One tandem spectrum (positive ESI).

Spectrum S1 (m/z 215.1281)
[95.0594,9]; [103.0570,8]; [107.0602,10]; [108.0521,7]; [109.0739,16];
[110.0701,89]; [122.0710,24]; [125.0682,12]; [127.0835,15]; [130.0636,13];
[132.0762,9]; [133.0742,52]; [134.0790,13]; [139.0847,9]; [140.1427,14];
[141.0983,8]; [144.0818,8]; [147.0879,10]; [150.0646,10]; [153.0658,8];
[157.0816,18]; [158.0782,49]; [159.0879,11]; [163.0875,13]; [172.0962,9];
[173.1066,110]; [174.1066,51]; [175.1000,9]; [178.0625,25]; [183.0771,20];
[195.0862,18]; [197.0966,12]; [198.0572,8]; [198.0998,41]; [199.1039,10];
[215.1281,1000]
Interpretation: Likely formula C12H14N4 ([M+H]+, ion C12H15N4+). Confidence 0.93. Retention 159 s.
Assigned peaks: 95.0594 C5H7N2+; 107.0602 C6H7N2+; 110.0701 C5H8N3+; 122.0710 C6H8N3+ (loss of C6H7N); 130.0636 C9H8N+ (loss of C3H7N3); 133.0742 C8H9N2+ (loss of C4H6N2); 173.1066 C11H13N2+ (loss of CH2N2); 183.0771 C11H9N3+•; 198.0998 C12H12N3+ (loss of NH3); 215.1281 C12H15N4+ (precursor)

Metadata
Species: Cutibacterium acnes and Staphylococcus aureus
Mass spectrometer: maXis
Strain: KPA171202 and JE2
Treatment: coculture
Medium: BHI liquid medium
Setting: anaerobic culture
Material: culture supernatant XAD16 extract
Method: C18 reversed phase, ESI positive, maXis Q-TOF
Study: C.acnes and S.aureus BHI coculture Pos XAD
